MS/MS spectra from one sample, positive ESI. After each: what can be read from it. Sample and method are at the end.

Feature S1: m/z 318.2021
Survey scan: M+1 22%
# LARGE, above 30% of base peak
86.096 [C5H12N+] / 72.081 [C4H10N+] / 70.065 [C4H8N+]
# MEDIUM, 5-30%
240.056 / 205.120 / 173.129 [C8H17N2O2+] / 159.113 [C7H15N2O2+] / 118.086 [C5H12NO2+] / 74.060 [C3H8NO+]
C14H28N3O5+; most likely C14H27N3O5 as [M+H]+. No structure assigned. Eluted at 385 s. CE 50.
Candidates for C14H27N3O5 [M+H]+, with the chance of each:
0.12 Leu-Ser-Val, CC(C)CC(N)C(=O)NC(CO)C(=O)NC(C(=O)O)C(C)C
0.04 Ser-Leu-Val, CC(C)CC(NC(=O)C(N)CO)C(=O)NC(C(=O)O)C(C)C
0.84 not listed

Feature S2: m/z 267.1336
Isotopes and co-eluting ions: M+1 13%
# LARGE, above 30% of base peak
120.081 [C8H10N+] / 74.060 [C3H8NO+]
# MEDIUM, 5-30%
166.086 [C9H12NO2+] / 103.054 / 56.049 [C3H6N+]
# SMALL, below 5%
91.055 [C7H7+] / 84.081 [C5H10N+] / 84.044 [C4H6NO+] / 58.065 [C3H8N+] / 57.033 [C3H5O+]
Tentative: H-Thr-Phe-OH (C13H18N2O4, [M+H]+), CC(O)C(N)C(=O)NC(Cc1ccccc1)C(=O)O, or a close isomer. Eluted at 387 s. CE 50.

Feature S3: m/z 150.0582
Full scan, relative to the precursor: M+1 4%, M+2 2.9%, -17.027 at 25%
# LARGE, above 30% of base peak
104.053 [C4H10NS+] / 61.011 [C2H5S+] / 56.049 [C3H6N+]
# MEDIUM, 5-30%
133.032 [C5H9O2S+] / 102.055 [C4H8NO2+] / 87.026 [C4H7S+] / 74.060 [C3H8NO+] / 74.024 [C2H4NO2+]
# SMALL, below 5%
150.059 [C5H12NO2S+ precursor] / 84.044 [C4H6NO+]
Neutral formula C5H11NO2S ([M+H]+); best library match Methionine, SMILES CSCCC(N)C(=O)O. Eluted at 383 s. CE 50.

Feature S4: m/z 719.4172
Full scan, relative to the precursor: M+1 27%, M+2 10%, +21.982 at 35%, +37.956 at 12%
# LARGE, above 30% of base peak
215.139 [C10H19N2O3+] / 118.086 [C5H12NO2+] / 86.096 [C5H12N+] / 84.044 [C4H6NO+]
# MEDIUM, 5-30%
102.056 / 96.878
Composition C32H59N6O12+; not identified further. Eluted at 386 s. CE 50.
Candidates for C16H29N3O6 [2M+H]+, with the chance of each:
0.10 Glu-Leu-Val, CC(C)CC(NC(=O)C(N)CCC(=O)O)C(=O)NC(C(=O)O)C(C)C
0.06 Glu-Ile-Val, CCC(C)C(NC(=O)C(N)CCC(=O)O)C(=O)NC(C(=O)O)C(C)C
0.84 not listed

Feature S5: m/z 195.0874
# LARGE, above 30% of base peak
195.089 [C8H11N4O2+ precursor] / 167.093 [C7H11N4O+] / 122.071 [C6H8N3+] / 110.071 [C5H8N3+] / 82.052
# MEDIUM, 5-30%
178.061 [C8H8N3O2+] / 150.067 [C7H8N3O+] / 121.039 [C6H5N2O+] / 95.060 [C5H7N2+] / 70.065 [C4H8N+]
Composition C8H11N4O2+; not identified further. May be an in-source fragment. Eluted at 387 s. CE 50.

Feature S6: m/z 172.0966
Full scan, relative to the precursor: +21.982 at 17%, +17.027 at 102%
# LARGE, above 30% of base peak
126.101 / 84.081 [C5H10N+]
# MEDIUM, 5-30%
172.097 [C8H14NO3+ precursor] / 109.074
# SMALL, below 5%
76.978 / 69.070 [C5H9+] / 56.049
C8H14NO3+; most likely C8H13NO3 as [M+H]+. No structure assigned. Eluted at 386 s. CE 50.

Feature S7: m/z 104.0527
# LARGE, above 30% of base peak
61.011 [C2H5S+] / 56.049 [C3H6N+]
Composition C4H10NS+; not identified further. May be an in-source fragment. Eluted at 383 s. CE 50.

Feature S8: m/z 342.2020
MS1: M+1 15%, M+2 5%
# LARGE, above 30% of base peak
86.096 [C5H12N+] / 84.044 [C4H6NO+] / 72.081 [C4H10N+]
# MEDIUM, 5-30%
197.128 [C10H17N2O2+] / 129.066 [C5H9N2O2+] / 118.086 [C5H12NO2+] / 69.070 [C5H9+] / 55.054 [C4H7+]
# SMALL, below 5%
169.133 / 70.065 [C4H8N+]
Composition C16H28N3O5+; not identified further. Eluted at 384 s. CE 50.
Candidates, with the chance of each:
0.11 Glu-Ile-Val, CCC(C)C(NC(=O)C(N)CCC(=O)O)C(=O)NC(C(=O)O)C(C)C as [M+H-H2O]+
0.09 CCC(C)C(NC(=O)C1CCC(=O)N1)C(=O)NC(C(=O)O)C(C)C as [M+H]+ (in silico)
0.80 not listed

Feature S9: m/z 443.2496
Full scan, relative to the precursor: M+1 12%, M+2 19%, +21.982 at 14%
# LARGE, above 30% of base peak
70.065 [C4H8N+]
# MEDIUM, 5-30%
231.097 [C9H15N2O5+] / 86.096 [C5H12N+] / 72.081 [C4H10N+]
# SMALL, below 5%
182.181 / 63.928
C20H35N4O7+; most likely C20H34N4O7 as [M+H]+. No structure assigned. Eluted at 384 s. CE 50.
Candidates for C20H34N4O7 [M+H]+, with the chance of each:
0.08 CCC(C)C(N)C(=O)NC(C(=O)N1CCCC1C(=O)NC(CC(=O)O)C(=O)O)C(C)C (in silico)
0.03 CCC(C)C(NC(=O)C(N)C(C)C)C(=O)N1CCCC1C(=O)NC(CC(=O)O)C(=O)O (in silico)
0.89 not listed

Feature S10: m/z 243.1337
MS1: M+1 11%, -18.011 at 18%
# LARGE, above 30% of base peak
165.102 [C9H13N2O+] / 86.096 [C5H12N+] / 84.044 [C4H6NO+] / 70.065 [C4H8N+]
# MEDIUM, 5-30%
207.113 [C11H15N2O2+] / 195.113 [C10H15N2O2+] / 136.100 [C8H12N2+•] / 102.055 [C4H8NO2+] / 84.081 [C5H10N+] / 69.070 [C5H9+]
Composition C11H19N2O4+; not identified further. Eluted at 385 s. CE 50.
Candidates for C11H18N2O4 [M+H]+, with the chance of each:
0.13 CC(C)CC1NC(=O)C(CCC(=O)O)NC1=O
0.09 3-(5-butan-2-yl-3,6-dioxopiperazin-2-yl)propanoic acid, CCC(C)C1NC(=O)C(CCC(=O)O)NC1=O
0.07 Matsudipeptide B, CCC(C)C1NC(=O)C2(OO)CCCN2C1=O
0.04 Actinozine A, CC(C)CC1NC(=O)C2(OO)CCCN2C1=O
0.67 not listed

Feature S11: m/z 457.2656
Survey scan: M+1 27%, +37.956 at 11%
# LARGE, above 30% of base peak
70.065 [C4H8N+]
# MEDIUM, 5-30%
245.113 [C10H17N2O5+] / 86.096 [C5H12N+] / 72.081 [C4H10N+]
# SMALL, below 5%
227.104 / 141.102 / 116.071 / 84.044 / 56.049 / 52.957
Composition C21H37N4O7+; not identified further. Eluted at 386 s. CE 50.

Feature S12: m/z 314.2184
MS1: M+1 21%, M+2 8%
# LARGE, above 30% of base peak
314.218 [C14H28N5O3+ precursor] / 112.112 [C7H14N+] / 86.096 [C5H12N+] / 70.065 [C4H8N+] / 56.049 [C3H6N+]
# MEDIUM, 5-30%
175.119 [C6H15N4O2+] / 158.092 [C6H12N3O2+] / 142.086 [C7H12NO2+] / 141.102 [C7H13N2O+] / 98.096 [C6H12N+]
C14H28N5O3+; most likely C14H27N5O3 as [M+H]+. No structure assigned. Likely class: Carboxylic acids and derivatives. Eluted at 385 s. CE 50.

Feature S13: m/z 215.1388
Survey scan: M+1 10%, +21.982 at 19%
# LARGE, above 30% of base peak
116.071 [C5H10NO2+] / 72.081 [C4H10N+] / 70.065 [C4H8N+]
# MEDIUM, 5-30%
86.096 [C5H12N+] / 84.044 [C4H6NO+] / 55.054 [C4H7+]
# SMALL, below 5%
215.139 [C10H19N2O3+ precursor] / 170.117 / 58.065 / 56.049
Tentative: Valylproline (C10H18N2O3, [M+H]+), CC(C)C(N)C(=O)N1CCCC1C(=O)O, or a close isomer. The spectrum does not separate it from H-Pro-Val-OH (CC(C)C(NC(=O)C1CCCN1)C(=O)O). Eluted at 385 s. CE 50.

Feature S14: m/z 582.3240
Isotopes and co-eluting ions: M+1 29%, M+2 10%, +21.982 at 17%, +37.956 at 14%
# LARGE, above 30% of base peak
127.087 [C6H11N2O+] / 70.065 [C4H8N+]
# MEDIUM, 5-30%
272.161 / 254.151 / 226.155 [C11H20N3O2+] / 169.133 [C9H17N2O+] / 155.081 [C7H11N2O2+] / 72.081 [C4H10N+]
# SMALL, below 5%
197.128 [C10H17N2O2+] / 84.081
Composition C26H44N7O8+; not identified further. Eluted at 386 s. CE 50.

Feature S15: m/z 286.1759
# LARGE, above 30% of base peak
110.096 [C7H12N+] / 84.081 [C5H10N+] / 70.065 [C4H8N+] / 58.065 [C3H8N+]
# MEDIUM, 5-30%
269.186 / 173.128 [C8H17N2O2+] / 130.086 [C6H12NO2+] / 127.123 [C7H15N2+] / 86.096 [C5H12N+] / 82.065 [C5H8N+]
Composition C13H24N3O4+; not identified further. May be an in-source fragment. Eluted at 384 s. CE 50.

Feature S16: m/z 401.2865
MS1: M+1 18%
# LARGE, above 30% of base peak
401.287 [C18H37N6O4+ precursor] / 175.119 [C6H15N4O2+] / 86.096 [C5H12N+] / 70.065 [C4H8N+]
# MEDIUM, 5-30%
288.204 / 271.178 / 199.181 [C11H23N2O+] / 116.071 [C5H10NO2+] / 72.080 [C4H10N+] / 60.056
isoleucylleucylarginine, CCC(C)C(N)C(=O)NC(CC(C)C)C(=O)NC(CCCN=C(N)N)C(=O)O or a close isomer (C18H36N6O4, [M+H]+). Eluted at 387 s. CE 50.

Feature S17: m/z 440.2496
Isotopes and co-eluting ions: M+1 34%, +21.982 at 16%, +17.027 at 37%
# LARGE, above 30% of base peak
70.065 [C4H8N+]
# MEDIUM, 5-30%
244.129 [C10H18N3O4+] / 187.108 [C8H15N2O3+] / 169.134 [C9H17N2O+] / 155.082 [C7H11N2O2+] / 127.086 [C6H11N2O+]
# SMALL, below 5%
254.151 / 197.129 / 110.071 / 72.081
C20H34N5O6+; most likely C20H33N5O6 as [M+H]+. No structure assigned. Likely class: Polypeptides. Eluted at 388 s. CE 50.
Candidates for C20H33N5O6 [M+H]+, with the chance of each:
0.17 CC(NC(=O)C1CCCN1C(=O)CNC(=O)C(NC(=O)C1CCCN1)C(C)C)C(=O)O (in silico)
0.03 CC(NC(=O)C1CCCN1C(=O)CNC(=O)C1CCCN1C(=O)C(N)C(C)C)C(=O)O (in silico)
0.80 not listed

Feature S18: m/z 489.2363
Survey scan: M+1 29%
# LARGE, above 30% of base peak
70.065 [C4H8N+]
# MEDIUM, 5-30%
245.112 [C10H17N2O5+] / 183.149 [C10H19N2O+] / 120.081 [C8H10N+] / 104.053 [C4H10NS+] / 86.096 [C5H12N+] / 61.011 [C2H5S+] / 56.049 [C3H6N+]
# SMALL, below 5%
217.133 [C13H17N2O+] / 211.145
C21H37N4O7S+; most likely C21H36N4O7S as [M+H]+. No structure assigned. Eluted at 386 s. CE 50.
Candidates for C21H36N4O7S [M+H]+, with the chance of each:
0.15 CCC(C)C(NC(=O)C1CCCN1C(=O)C(N)CCSC)C(=O)NC(CCC(=O)O)C(=O)O (in silico)
0.85 not listed

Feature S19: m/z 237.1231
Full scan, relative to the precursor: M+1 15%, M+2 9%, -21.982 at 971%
# LARGE, above 30% of base peak
166.086 [C9H12NO2+] / 120.081 [C8H10N+]
# SMALL, below 5%
149.060 / 146.060 / 138.053 / 131.049 / 110.071 / 107.049 / 103.054 [C8H7+] / 93.070
C12H17N2O3+; most likely C12H16N2O3 as [M+H]+. No structure assigned. Likely class: Carboxylic acids and derivatives. Eluted at 386 s. CE 50.
Candidates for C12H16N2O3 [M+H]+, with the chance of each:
0.30 Ala-phe, CC(N)C(=O)NC(Cc1ccccc1)C(=O)O
0.70 not listed

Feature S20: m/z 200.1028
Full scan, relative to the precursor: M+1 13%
# LARGE, above 30% of base peak
200.102 [C8H14N3O3+ precursor] / 182.092 [C8H12N3O2+] / 138.102 [C7H12N3+] / 121.076 [C7H9N2+] / 70.065 [C4H8N+]
# MEDIUM, 5-30%
183.113 / 154.159 / 154.097 [C7H12N3O+] / 99.056 [C4H7N2O+] / 84.081 [C5H10N+]
C8H14N3O3+; most likely C8H13N3O3 as [M+H]+. No structure assigned. Eluted at 385 s. CE 50.

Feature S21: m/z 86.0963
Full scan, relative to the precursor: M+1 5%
# LARGE, above 30% of base peak
86.096 [C5H12N+ precursor] / 69.070 [C5H9+] / 44.049 [C2H6N+]
# MEDIUM, 5-30%
57.057 / 43.054 [C3H7+] / 41.038 [C3H5+]
# SMALL, below 5%
67.054 / 58.065 / 56.049 / 42.034 [C2H4N+]
Composition C5H12N+; not identified further. May be an in-source fragment. Eluted at 383 s. CE 50.

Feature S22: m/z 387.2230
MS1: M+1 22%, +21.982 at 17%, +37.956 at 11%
# LARGE, above 30% of base peak
70.065 [C4H8N+]
# MEDIUM, 5-30%
239.139 [C12H19N2O3+] / 187.107 [C8H15N2O3+] / 173.129 [C8H17N2O2+] / 129.102 [C6H13N2O+] / 110.096 [C7H12N+] / 86.096 [C5H12N+] / 84.081 [C5H10N+] / 74.060 [C3H8NO+] / 72.081 [C4H10N+]
C17H31N4O6+; most likely C17H30N4O6 as [M+H]+. No structure assigned. Eluted at 386 s. CE 50.
Candidates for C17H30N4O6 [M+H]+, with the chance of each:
0.17 CC(NC(=O)C1CCCN1C(=O)C(NC(=O)C(N)C(C)O)C(C)C)C(=O)O (in silico)
0.83 not listed

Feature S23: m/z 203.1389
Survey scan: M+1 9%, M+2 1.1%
# LARGE, above 30% of base peak
86.096 [C5H12N+]
# MEDIUM, 5-30%
132.102 [C6H14NO2+] / 69.070 [C5H9+]
# SMALL, below 5%
157.133
C9H19N2O3+; most likely C9H18N2O3 as [M+H]+. No structure assigned. Eluted at 385 s. CE 50.
Candidates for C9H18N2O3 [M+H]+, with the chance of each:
0.24 Ala-Ile, CCC(C)C(NC(=O)C(C)N)C(=O)O
0.04 Ala-Leu, CC(C)CC(NC(=O)C(C)N)C(=O)O
0.72 not listed

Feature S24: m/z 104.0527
# LARGE, above 30% of base peak
61.011 [C2H5S+] / 56.049 [C3H6N+]
# SMALL, below 5%
87.044 / 60.081 / 58.065 / 45.033
Composition C4H10NS+; not identified further. May be an in-source fragment. Eluted at 387 s. CE 50.

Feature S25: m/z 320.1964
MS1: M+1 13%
# LARGE, above 30% of base peak
110.096 [C7H12N+] / 84.081 [C5H10N+] / 58.065 [C3H8N+]
# MEDIUM, 5-30%
303.172 / 261.124 [C14H17N2O3+] / 173.129 [C8H17N2O2+] / 127.123 [C7H15N2+] / 120.081 [C8H10N+] / 82.065 [C5H8N+] / 70.065 [C4H8N+]
C17H26N3O3+; most likely C17H25N3O3 as [M+H]+. No structure assigned. Eluted at 387 s. CE 50.

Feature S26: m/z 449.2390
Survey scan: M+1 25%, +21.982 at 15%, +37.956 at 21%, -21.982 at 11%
# LARGE, above 30% of base peak
70.065 [C4H8N+]
# MEDIUM, 5-30%
279.133 [C14H19N2O4+] / 72.081 [C4H10N+]
# SMALL, below 5%
391.106 / 143.118 / 107.006 / 84.081
C22H33N4O6+; most likely C22H32N4O6 as [M+H]+. No structure assigned. Eluted at 385 s. CE 50.
Candidates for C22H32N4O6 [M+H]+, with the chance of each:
0.10 CC(N)C(=O)NC(C(=O)N1CCCC1C(=O)NC(Cc1ccc(O)cc1)C(=O)O)C(C)C (in silico)
0.90 not listed

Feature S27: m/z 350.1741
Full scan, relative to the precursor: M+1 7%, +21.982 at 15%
# LARGE, above 30% of base peak
175.087 [C10H11N2O+] / 173.128 [C8H17N2O2+] / 158.060 [C10H8NO+] / 157.076 [C10H9N2+] / 130.065 [C9H8N+] / 74.060 [C3H8NO+] / 72.081 [C4H10N+]
# MEDIUM, 5-30%
332.125 / 70.065 [C4H8N+] / 56.050 [C3H6N+]
C14H28N3O5S+; most likely C14H27N3O5S as [M+H]+. No structure assigned. Likely class: Carboxylic acids and derivatives. Eluted at 385 s. CE 50.
Candidates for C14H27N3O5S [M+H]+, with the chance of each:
0.49 Thr-Val-Met, CSCCC(NC(=O)C(NC(=O)C(N)C(C)O)C(C)C)C(=O)O
0.03 Val-Thr-Met, CSCCC(NC(=O)C(NC(=O)C(N)C(C)C)C(C)O)C(=O)O
0.48 not listed

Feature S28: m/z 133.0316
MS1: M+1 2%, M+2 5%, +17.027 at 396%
# LARGE, above 30% of base peak
133.032 [C5H9O2S+ precursor] / 87.026 [C4H7S+] / 61.011 [C2H5S+]
# MEDIUM, 5-30%
105.000 [C3H5O2S+] / 87.100 / 85.028 [C4H5O2+] / 85.011 [C4H5S+] / 58.995 [C2H3S+] / 57.033 [C3H5O+] / 44.979 [CHS+]
Composition C5H9O2S+; not identified further. Eluted at 384 s. CE 50.

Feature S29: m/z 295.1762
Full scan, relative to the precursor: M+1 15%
# LARGE, above 30% of base peak
138.103 [C7H12N3+] / 136.087 [C7H10N3+] / 112.112 [C7H14N+] / 110.071 [C5H8N3+] / 109.076 [C6H9N2+] / 95.060 [C5H7N2+] / 56.049 [C3H6N+]
# MEDIUM, 5-30%
156.077 [C6H10N3O2+] / 121.076 [C7H9N2+] / 69.070 [C5H9+]
C14H23N4O3+; most likely C14H22N4O3 as [M+H]+. No structure assigned. Eluted at 384 s. CE 50.

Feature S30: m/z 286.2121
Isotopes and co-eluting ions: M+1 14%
# LARGE, above 30% of base peak
86.096 [C5H12N+] / 84.081 [C5H10N+] / 70.065 [C4H8N+]
# MEDIUM, 5-30%
286.213 [C14H28N3O3+ precursor] / 173.128 [C8H17N2O2+] / 130.086 [C6H12NO2+] / 112.112 [C7H14N+] / 110.096 [C7H12N+] / 69.070 [C5H9+] / 58.065 [C3H8N+]
Tentative composition C14H28N3O3+. Eluted at 387 s. CE 50.

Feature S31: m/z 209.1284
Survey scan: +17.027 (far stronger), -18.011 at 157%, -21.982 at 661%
# LARGE, above 30% of base peak
209.128 [C11H17N2O2+ precursor] / 125.071 [C6H9N2O+] / 70.065 [C4H8N+]
# MEDIUM, 5-30%
181.133 [C10H17N2O+] / 165.103 [C9H13N2O+] / 154.074 [C7H10N2O2+•] / 153.065 [C7H9N2O2+] / 112.076 [C6H10NO+] / 84.081 [C5H10N+] / 84.044 [C4H6NO+]
Composition C11H17N2O2+; not identified further. Eluted at 383 s. CE 50.

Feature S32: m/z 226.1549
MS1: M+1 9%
# LARGE, above 30% of base peak
209.128 [C11H17N2O2+] / 125.071 [C6H9N2O+] / 70.065 [C4H8N+]
# MEDIUM, 5-30%
226.155 [C11H20N3O2+ precursor] / 181.133 [C10H17N2O+] / 167.081 [C8H11N2O2+] / 154.073 [C7H10N2O2+•] / 153.066 [C7H9N2O2+] / 110.071 [C5H8N3+] / 84.081 [C5H10N+]
C11H20N3O2+; most likely C11H19N3O2 as [M+H]+. No structure assigned. Likely class: Carboxylic acids and derivatives. Eluted at 387 s. CE 50.
Candidates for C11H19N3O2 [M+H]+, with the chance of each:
0.30 NCCCCC1NC(=O)C2CCCN2C1=O
0.70 not listed

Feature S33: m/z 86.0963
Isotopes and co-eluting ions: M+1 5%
# LARGE, above 30% of base peak
70.073 / 70.065 [C4H8N+] / 45.053 / 44.049 [C2H6N+]
# MEDIUM, 5-30%
45.033 / 44.979 / 44.058 / 43.018 / 42.042 / 41.039 [C3H5+]
Composition C5H12N+; not identified further. Eluted at 387 s. CE 50.

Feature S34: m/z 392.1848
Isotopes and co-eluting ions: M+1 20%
# LARGE, above 30% of base peak
215.139 [C10H19N2O3+] / 86.096 [C5H12N+] / 84.044 [C4H6NO+]
# MEDIUM, 5-30%
197.128 [C10H17N2O2+] / 150.058 [C5H12NO2S+] / 129.065 [C5H9N2O2+] / 104.053 [C4H10NS+] / 102.055 [C4H8NO2+] / 69.070 [C5H9+] / 56.049 [C3H6N+]
C16H30N3O6S+; most likely C16H29N3O6S as [M+H]+. No structure assigned. Likely class: Polypeptides. Eluted at 386 s. CE 50.
Candidates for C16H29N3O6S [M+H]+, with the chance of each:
0.46 Glu-Ile-Met, CCC(C)C(NC(=O)C(N)CCC(=O)O)C(=O)NC(CCSC)C(=O)O
0.07 Glu-Leu-Met, CSCCC(NC(=O)C(CC(C)C)NC(=O)C(N)CCC(=O)O)C(=O)O
0.47 not listed

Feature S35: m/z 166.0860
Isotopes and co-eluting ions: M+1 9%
# LARGE, above 30% of base peak
120.081 [C8H10N+]
# MEDIUM, 5-30%
103.054 [C8H7+]
# SMALL, below 5%
166.086 [C9H12NO2+ precursor] / 131.049 [C9H7O+] / 107.049 [C7H7O+] / 93.070 [C7H9+] / 79.054 [C6H7+]
Neutral formula C9H11NO2 ([M+H]+); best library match Phenylalanine, SMILES NC(Cc1ccccc1)C(=O)O. Isomers are not excluded. Eluted at 387 s. CE 50.

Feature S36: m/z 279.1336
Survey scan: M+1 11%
# LARGE, above 30% of base peak
136.076 [C8H10NO+ tyrosine immonium] / 116.071 [C5H10NO2+ from *N1CCCC1C(=O)O] / 91.054 [C7H7+ benzyl/tropylium] / 70.065 [C4H8N+ pyrrolinium (proline/pyrrolidine immonium)]
# MEDIUM, 5-30%
119.049 [C8H7O+] / 86.060
# SMALL, below 5%
147.044 [C9H7O2+] / 120.081 [C8H10N+ phenylalanine immonium] / 114.054 [C5H8NO2+ from *N1CCCC1C(=O)O] / 86.096 [C5H12N+]
Neutral formula C14H18N2O4 ([M+H]+); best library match tyrosyl-proline, SMILES c1(O)ccc(CC(N)C(=O)N2CCCC2C(=O)O)cc1. A positional isomer or stereoisomer could give the same spectrum. Eluted at 384 s. CE 50.

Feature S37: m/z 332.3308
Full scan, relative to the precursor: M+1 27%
# LARGE, above 30% of base peak
332.330 [C23H42N+ precursor] / 91.054 [C7H7+] / 58.065 [C3H8N+]
# MEDIUM, 5-30%
240.268 [C16H34N+]
# SMALL, below 5%
170.103 / 158.096 / 154.105 / 86.096 / 72.080 / 65.038
Composition C23H42N+; not identified further. Eluted at 387 s. CE 50.

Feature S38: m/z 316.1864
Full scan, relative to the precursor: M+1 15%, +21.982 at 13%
# LARGE, above 30% of base peak
116.071 [C5H10NO2+] / 70.065 [C4H8N+]
# MEDIUM, 5-30%
173.128 [C8H17N2O2+] / 86.096 [C5H12N+] / 84.081 [C5H10N+] / 74.060 [C3H8NO+] / 72.081 [C4H10N+]
# SMALL, below 5%
183.149 [C10H19N2O+] / 128.107 [C7H14NO+] / 60.044 [C2H6NO+]
C14H26N3O5+; most likely C14H25N3O5 as [M+H]+. No structure assigned. Eluted at 385 s. CE 50.
Candidates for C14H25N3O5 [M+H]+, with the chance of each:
0.20 Thr-Val-Pro, CC(C)C(NC(=O)C(N)C(C)O)C(=O)N1CCCC1C(=O)O
0.80 not listed

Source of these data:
Species: Escherichia coli
Acquired on: Thermo Orbitrap Exploris 240
Strain: clinical isolate
Material: culture supernatant
Time: 2 h
Treatment: untreated growth control
Sample: sample source: E coli bacteria medium supernatant; timepoint: 2h
Project: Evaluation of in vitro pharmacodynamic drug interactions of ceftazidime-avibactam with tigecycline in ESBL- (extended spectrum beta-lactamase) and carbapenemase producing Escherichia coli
